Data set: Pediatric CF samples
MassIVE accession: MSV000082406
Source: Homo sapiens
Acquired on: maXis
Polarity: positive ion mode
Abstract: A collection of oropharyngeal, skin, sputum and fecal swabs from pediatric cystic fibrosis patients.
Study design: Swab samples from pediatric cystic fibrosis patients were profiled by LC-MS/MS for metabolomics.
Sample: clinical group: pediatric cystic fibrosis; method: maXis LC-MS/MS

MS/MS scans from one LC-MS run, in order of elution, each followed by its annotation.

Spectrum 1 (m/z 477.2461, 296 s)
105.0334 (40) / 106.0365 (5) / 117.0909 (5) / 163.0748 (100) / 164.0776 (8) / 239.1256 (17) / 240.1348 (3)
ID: Composition C26H37O8+; not identified further. Likely class: Benzene and substituted derivatives. (p = 0.99).
Peaks: 163.0748 = C10H11O2+; 117.0909 = C6H13O2+; 105.0334 = C7H5O+
Possible structures for C13H18O4 [2M+H]+ (probability): 1-(2-hydroxypropoxy)propan-2-yl benzoate, CC(O)COCC(C)OC(=O)c1ccccc1 (30%); 3-(3-hydroxypropoxy)propyl benzoate, O=C(OCCCOCCCO)c1ccccc1 (12%); 1-(1-hydroxypropan-2-yloxy)propan-2-yl benzoate, CC(CO)OCC(C)OC(=O)c1ccccc1 (8%); 2-(2-hydroxypropoxy)propyl benzoate, CC(O)COC(C)COC(=O)c1ccccc1 (7%); none of these (43%)

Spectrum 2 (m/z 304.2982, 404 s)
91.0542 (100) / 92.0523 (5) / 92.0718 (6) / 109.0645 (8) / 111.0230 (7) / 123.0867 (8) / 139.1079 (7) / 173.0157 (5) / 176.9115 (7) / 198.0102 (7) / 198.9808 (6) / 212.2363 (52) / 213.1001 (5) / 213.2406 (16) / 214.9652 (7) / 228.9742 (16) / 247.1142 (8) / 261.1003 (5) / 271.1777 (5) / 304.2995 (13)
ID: Composition C21H38N+; not identified further. Likely class: Benzene and substituted derivatives. (p = 0.99).
Peaks: 304.2995 = precursor; 212.2363 = C14H30N+ (loss of C7H8); 91.0542 = C7H7+

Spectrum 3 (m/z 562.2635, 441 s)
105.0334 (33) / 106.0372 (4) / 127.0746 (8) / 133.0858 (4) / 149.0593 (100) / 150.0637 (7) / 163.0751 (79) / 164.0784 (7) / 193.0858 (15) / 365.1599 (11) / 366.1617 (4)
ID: Ion C29H40NO10+, likely [M+NH4]+ of C29H36O10; structure open. Likely class: Benzene and substituted derivatives. (p = 0.90).
Peaks: 365.1599 = C19H25O7+; 193.0858 = C11H13O3+; 163.0751 = C10H11O2+; 149.0593 = C9H9O2+; 127.0746 = C7H11O2+; 105.0334 = C7H5O+

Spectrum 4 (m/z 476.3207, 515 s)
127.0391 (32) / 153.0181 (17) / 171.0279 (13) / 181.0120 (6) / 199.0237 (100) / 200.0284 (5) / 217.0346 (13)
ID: Ion C24H46NO8+, likely [M+NH4]+ of C24H42O8; structure open. Likely class: Carboxylic acids and derivatives. (p = 0.95).
Peaks: 217.0346 = C8H9O7+; 199.0237 = C8H7O6+; 181.0120 = C8H5O5+; 171.0279 = C7H7O5+; 153.0181 = C7H5O4+; 127.0391 = C6H7O3+
Possible structures for C24H42O8 [M+NH4]+ (probability): tetrabutyl butane-1,2,3,4-tetracarboxylate, CCCCOC(=O)CC(C(=O)OCCCC)C(CC(=O)OCCCC)C(=O)OCCCC (8%); tetratert-butyl butane-1,2,3,4-tetracarboxylate, CC(C)(C)OC(=O)CC(C(=O)OC(C)(C)C)C(CC(=O)OC(C)(C)C)C(=O)OC(C)(C)C (6%); none of these (86%)

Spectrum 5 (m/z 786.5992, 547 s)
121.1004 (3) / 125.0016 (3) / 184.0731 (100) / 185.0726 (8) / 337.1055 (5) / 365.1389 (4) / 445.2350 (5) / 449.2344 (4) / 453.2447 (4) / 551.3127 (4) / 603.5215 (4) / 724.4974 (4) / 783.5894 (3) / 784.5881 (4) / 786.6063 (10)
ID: Composition C44H85NO8P+; not identified further. Likely class: Glycerophospholipids. (p = 0.99).
Peaks: 786.6063 = precursor; 445.2350 = C22H38O7P+; 184.0731 = C5H15NO4P+

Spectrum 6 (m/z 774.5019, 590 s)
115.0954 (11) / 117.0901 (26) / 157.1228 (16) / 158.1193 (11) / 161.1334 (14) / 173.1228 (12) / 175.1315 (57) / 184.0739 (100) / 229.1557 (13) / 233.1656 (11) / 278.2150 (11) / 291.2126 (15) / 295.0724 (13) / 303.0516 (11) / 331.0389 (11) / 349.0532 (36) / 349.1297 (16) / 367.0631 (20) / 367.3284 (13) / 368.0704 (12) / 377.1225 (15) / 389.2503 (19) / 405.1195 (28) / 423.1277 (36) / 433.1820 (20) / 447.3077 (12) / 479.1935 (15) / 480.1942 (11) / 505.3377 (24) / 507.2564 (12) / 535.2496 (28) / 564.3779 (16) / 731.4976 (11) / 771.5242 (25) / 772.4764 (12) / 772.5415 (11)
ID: phosphatidylcholine; PC 36:8; C44H72NO8P; [M+H]+.
Peaks: 731.4976 = C43H72O7P+ (loss of HNCO); 564.3779 = C32H55NO5P+; 447.3077 = C27H43O5+; 349.1297 = C21H19NO4+•; 295.0724 = C14H16O5P+; 175.1315 = C9H19O3+; 157.1228 = C9H17O2+; 117.0901 = C6H13O2+

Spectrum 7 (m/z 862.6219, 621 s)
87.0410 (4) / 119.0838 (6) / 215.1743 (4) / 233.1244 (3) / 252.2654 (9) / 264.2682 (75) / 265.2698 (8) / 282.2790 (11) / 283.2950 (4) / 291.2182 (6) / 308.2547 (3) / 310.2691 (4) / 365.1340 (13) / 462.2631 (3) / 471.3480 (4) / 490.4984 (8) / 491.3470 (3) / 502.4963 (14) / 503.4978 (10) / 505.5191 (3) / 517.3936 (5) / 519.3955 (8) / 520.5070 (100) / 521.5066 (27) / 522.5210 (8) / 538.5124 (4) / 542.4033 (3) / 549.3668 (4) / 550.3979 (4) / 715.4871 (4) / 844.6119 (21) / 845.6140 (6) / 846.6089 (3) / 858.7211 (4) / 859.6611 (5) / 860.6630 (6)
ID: C46H87NO13, [M+H]+: Hex2Cer 18:1;O2/16:0 or an isomer (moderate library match).
Peaks: 844.6119 = C46H86NO12+ (loss of H2O); 520.5070 = C34H66NO2+; 502.4963 = C34H64NO+; 490.4984 = C33H64NO+; 282.2790 = C18H36NO+; 264.2682 = C18H34N+
